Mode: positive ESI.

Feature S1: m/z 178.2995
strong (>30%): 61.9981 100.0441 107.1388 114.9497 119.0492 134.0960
No annotation. tR 9.8 min.

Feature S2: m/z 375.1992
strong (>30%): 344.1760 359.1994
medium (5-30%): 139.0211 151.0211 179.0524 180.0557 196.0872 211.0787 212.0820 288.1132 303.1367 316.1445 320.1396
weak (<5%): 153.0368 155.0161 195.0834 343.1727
No confident match or formula. tR 9.9 min.

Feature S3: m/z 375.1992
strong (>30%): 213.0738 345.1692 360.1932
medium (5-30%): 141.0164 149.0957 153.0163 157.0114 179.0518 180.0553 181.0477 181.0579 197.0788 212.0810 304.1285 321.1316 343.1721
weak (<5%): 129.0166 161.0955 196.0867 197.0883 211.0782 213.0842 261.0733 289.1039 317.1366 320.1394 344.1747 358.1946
Unknown. tR 9.9 min.

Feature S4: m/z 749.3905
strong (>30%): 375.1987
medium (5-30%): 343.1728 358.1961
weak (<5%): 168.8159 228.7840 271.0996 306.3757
Not annotated. tR 9.9 min.

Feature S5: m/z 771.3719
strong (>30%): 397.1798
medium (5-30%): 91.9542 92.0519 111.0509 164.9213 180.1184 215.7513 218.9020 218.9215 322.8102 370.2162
No confident match or formula. tR 9.9 min.

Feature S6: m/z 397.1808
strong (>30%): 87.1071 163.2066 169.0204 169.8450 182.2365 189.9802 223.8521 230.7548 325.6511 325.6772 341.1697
No confident match or formula. tR 9.9 min.

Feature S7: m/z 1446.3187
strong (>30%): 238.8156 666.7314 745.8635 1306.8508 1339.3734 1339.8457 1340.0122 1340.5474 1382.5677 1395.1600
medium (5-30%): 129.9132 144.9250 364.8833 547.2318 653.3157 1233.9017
Unknown. tR 9.9 min.

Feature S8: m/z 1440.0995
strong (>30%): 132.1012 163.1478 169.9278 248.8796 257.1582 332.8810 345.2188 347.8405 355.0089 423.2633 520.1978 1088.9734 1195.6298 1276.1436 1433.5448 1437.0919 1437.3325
Unknown. tR 9.9 min.

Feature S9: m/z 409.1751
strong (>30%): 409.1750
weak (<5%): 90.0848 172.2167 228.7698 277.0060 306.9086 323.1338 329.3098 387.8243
Unassigned. tR 10.0 min.

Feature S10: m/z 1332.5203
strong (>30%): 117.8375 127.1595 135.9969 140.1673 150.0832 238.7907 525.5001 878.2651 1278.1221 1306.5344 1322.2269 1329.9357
No confident match or formula. tR 10.1 min.

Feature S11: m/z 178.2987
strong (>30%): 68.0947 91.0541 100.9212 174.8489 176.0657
Unknown. tR 10.2 min.

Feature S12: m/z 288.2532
strong (>30%): 88.0755 [C4H10NO+] 106.0860 [C4H12NO2+] 227.2003 [C14H27O2+ (loss of C2H7NO)]
medium (5-30%): 57.0698 [C4H9+] 70.0649 [C4H8N+] 288.2528 [precursor]
weak (<5%): 71.0853 [C5H11+] 270.2437
Lauryl diethanolamide, C16H33NO3, [M+H]+, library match (level 2). SMILES CCCCCCCCCCCC(=O)N(CCO)CCO Chain isomers are possible. Compound class: Lipids and lipid-like molecules > Fatty Acyls. tR 10.2 min.

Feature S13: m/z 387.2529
strong (>30%): 327.2317 [C22H31O2+ (loss of C2H4O2)] 387.2530 [precursor]
medium (5-30%): 69.0698 [C5H9+] 83.0855 [C6H11+] 131.0492 [C9H7O+] 145.1006 [C11H13+] 159.0440 [C10H7O2+] 159.0803 [C11H11O+] 161.0234 [C9H5O3+] 171.0806 [C12H11O+] 173.0597 [C11H9O2+] 173.0961 [C12H13O+] 175.0388 [C10H7O3+] 187.0761 [C12H11O2+] 217.0861 [C13H13O3+] 309.2222 341.2480 [C23H33O2+ (loss of CH2O2)] 369.2424 [C24H33O3+ (loss of H2O)]
weak (<5%): 133.9119 185.0965 [C13H13O+] 187.1108 [C13H15O+] 203.0697 [C12H11O3+] 231.7857 243.8255 289.9323 309.8370 335.8327
Ion formula C24H35O4+; adduct and structure open. tR 10.4 min.

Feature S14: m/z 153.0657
strong (>30%): 92.0494 [C6H6N+ (loss of CH3NO2)] 153.0660 [precursor]
medium (5-30%): 53.0386 [C4H5+] 80.0494 [C5H6N+ (loss of C2H3NO2)] 108.0444 [C6H6NO+ (loss of CH3NO)] 110.0600 126.0550
weak (<5%): 57.9715 58.9399 67.0416 78.0337 [C5H4N+ (loss of C2H5NO2)] 82.0653 84.0446 [C4H6NO+ (loss of C3H3NO)] 95.0128 [C5H3O2+ (loss of C2H6N2)] 96.0444 122.0239 136.0393 [C7H6NO2+ (loss of NH3)] 137.9462
[M+H]+ of C7H8N2O2; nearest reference Cn1ccc(=O)c(C(=N)O)c1, or a close isomer. The isomer N1-Methyl-2-pyridone-5-carboxamide (Cn1cc(C(=N)O)ccc1=O) fits about as well. Belongs to Organoheterocyclic compounds > Pyridines and derivatives. tR 10.4 min.

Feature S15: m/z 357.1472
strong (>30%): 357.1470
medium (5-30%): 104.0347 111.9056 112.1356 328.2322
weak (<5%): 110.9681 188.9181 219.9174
No confident match or formula. tR 10.5 min.

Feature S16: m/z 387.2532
strong (>30%): 327.2319 [C22H31O2+ (loss of C2H4O2)] 387.2531 [precursor]
medium (5-30%): 69.0700 [C5H9+] 70.0651 97.1011 [C7H13+] 131.0491 [C9H7O+] 145.0647 [C10H9O+] 151.9599 161.0236 [C9H5O3+] 171.9202 173.0598 [C11H9O2+] 175.0390 [C10H7O3+] 189.0549 [C11H9O3+] 197.1321 [C15H17+] 208.7957 239.1802 [C18H23+] 309.2207 [C22H29O+ (loss of C2H6O3)] 341.2467 [C23H33O2+ (loss of CH2O2)] 351.2323 [C24H31O2+ (loss of 2 H2O)] 369.2426 [C24H33O3+ (loss of H2O)]
The ion is best explained as C24H35O4+. tR 10.5 min.

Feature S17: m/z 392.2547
strong (>30%): 308.1968 [C16H26N3O3+ (loss of C5H8O)] 374.2437 [C21H32N3O3+ (loss of H2O)] 392.2542 [precursor]
medium (5-30%): 73.1039 207.1126 [C11H15N2O2+] 224.1393 [C11H18N3O2+] 233.9653 346.4282 385.2794
Ion formula C21H34N3O4+; adduct and structure open. Class: Benzene and substituted derivatives. tR 10.5 min.

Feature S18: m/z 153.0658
strong (>30%): 92.0495 [C6H6N+ (loss of CH3NO2)] 153.0660 [precursor]
medium (5-30%): 53.0386 [C4H5+] 80.0494 [C5H6N+ (loss of C2H3NO2)] 108.0445 [C6H6NO+ (loss of CH3NO)] 110.0600 [C6H8NO+ (loss of HNCO)] 126.0550 [C6H8NO2+ (loss of HCN)]
weak (<5%): 55.0549 [C4H7+ (loss of C3H2N2O2)] 67.0416 70.9845 78.0337 [C5H4N+ (loss of C2H5NO2)] 84.0444 [C4H6NO+ (loss of C3H3NO)] 95.0126 [C5H3O2+ (loss of C2H6N2)] 96.0444 [C5H6NO+ (loss of C2H3NO)] 110.0637 122.0237 [C6H4NO2+ (loss of CH5N)] 135.0554 [C7H7N2O+ (loss of H2O)] 135.0920 136.0394 [C7H6NO2+ (loss of NH3)]
[M+H]+ of C7H8N2O2: N1-Methyl-2-pyridone-5-carboxamide, Cn1cc(C(N)=O)ccc1=O, or an isomer much like it. Class: Pyridines and derivatives. tR 10.5 min.
Ranked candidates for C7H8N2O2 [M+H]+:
  0.48 N1-Methyl-2-pyridone-5-carboxamide, Cn1cc(C(N)=O)ccc1=O
  0.52 other

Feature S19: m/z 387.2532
strong (>30%): 299.2004 [C20H27O2+ (loss of C4H8O2)] 369.2423 [C24H33O3+ (loss of H2O)] 387.2529 [precursor]
medium (5-30%): 69.0697 [C5H9+] 83.0855 [C6H11+] 97.1011 [C7H13+] 129.0699 [C10H9+] 159.0803 [C11H11O+] 161.0231 [C9H5O3+] 173.0598 [C11H9O2+] 173.0960 [C12H13O+] 175.0388 [C10H7O3+] 187.0749 [C12H11O2+] 187.1116 [C13H15O+] 189.0546 [C11H9O3+] 201.0914 [C13H13O2+] 203.0707 [C12H11O3+] 215.1068 [C14H15O2+] 231.1019 [C14H15O3+] 313.2156 [C21H29O2+ (loss of C3H6O2)] 327.2313 [C22H31O2+ (loss of C2H4O2)] 341.2469 [C23H33O2+ (loss of CH2O2)]
weak (<5%): 76.9975 166.8217 204.0686 351.2329
Ion formula C24H35O4+; adduct and structure open. tR 10.5 min.

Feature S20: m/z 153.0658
strong (>30%): 92.0493 [C6H6N+ (loss of CH3NO2)] 153.0657
medium (5-30%): 53.0385 [C4H5+] 80.0493 [C5H6N+ (loss of C2H3NO2)] 96.0443 108.0442 [C6H6NO+ (loss of CH3NO)] 110.0599 126.0547
weak (<5%): 67.0414 70.0287 75.9305 78.0339 [C5H4N+ (loss of C2H5NO2)] 84.0443 [C4H6NO+ (loss of C3H3NO)] 95.0128 [C5H3O2+ (loss of C2H6N2)] 111.0804 135.0553 136.0392 [C7H6NO2+ (loss of NH3)] 151.0618
C7H8N2O2, [M+H]+: Cn1ccc(=O)c(C(=N)O)c1 or an isomer (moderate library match). Ambiguous: N1-Methyl-2-pyridone-5-carboxamide (Cn1cc(C(=N)O)ccc1=O) fits too. Compound class: Organoheterocyclic compounds > Pyridines and derivatives. tR 10.5 min.

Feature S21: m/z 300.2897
strong (>30%): 300.2899 [precursor]
medium (5-30%): 57.0698 [C4H9+] 58.0650 [C3H8N+] 104.0705 [C4H10NO2+]
weak (<5%): 71.0854 [C5H11+] 85.1011 [C6H13+]
Ion formula C18H38NO2+; adduct and structure open. tR 10.6 min.
Ranked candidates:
  0.06 laurcetium, CCCCCCCCCCCC[N+](C)(C)CC(=O)OCC as [M]+
  0.04 carboxymethyl-dimethyl-tetradecylazanium, CCCCCCCCCCCCCC[N+](C)(C)CC(=O)O as [M+H]+
  0.90 other

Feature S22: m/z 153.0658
strong (>30%): 92.0494 [C6H6N+ (loss of CH3NO2)] 153.0660 [precursor]
medium (5-30%): 53.0385 [C4H5+] 80.0494 [C5H6N+ (loss of C2H3NO2)] 96.0444 [C5H6NO+ (loss of C2H3NO)] 108.0443 [C6H6NO+ (loss of CH3NO)] 110.0600 [C6H8NO+ (loss of HNCO)] 126.0550 [C6H8NO2+ (loss of HCN)]
weak (<5%): 55.0178 [C3H3O+ (loss of C4H6N2O)] 65.0385 [C5H5+ (loss of C2H4N2O2)] 78.0338 [C5H4N+ (loss of C2H5NO2)] 84.0443 [C4H6NO+ (loss of C3H3NO)] 88.9198 95.0130 [C5H3O2+ (loss of C2H6N2)] 122.0235 [C6H4NO2+ (loss of CH5N)] 125.1073 135.0556 [C7H7N2O+ (loss of H2O)] 136.0394 [C7H6NO2+ (loss of NH3)] 148.0957
[M+H]+ of C7H8N2O2: N1-Methyl-2-pyridone-5-carboxamide, Cn1cc(C(N)=O)ccc1=O, or an isomer much like it. Class: Pyridines and derivatives. tR 10.6 min.
Ranked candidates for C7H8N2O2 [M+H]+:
  0.48 N1-Methyl-2-pyridone-5-carboxamide, Cn1cc(C(N)=O)ccc1=O
  0.52 other

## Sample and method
Acquired on: Orbitrap Fusion Lumos
Preparation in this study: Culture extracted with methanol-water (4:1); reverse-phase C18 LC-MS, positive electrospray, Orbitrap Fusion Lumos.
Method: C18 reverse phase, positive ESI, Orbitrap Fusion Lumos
Run type: pooled QC
Study: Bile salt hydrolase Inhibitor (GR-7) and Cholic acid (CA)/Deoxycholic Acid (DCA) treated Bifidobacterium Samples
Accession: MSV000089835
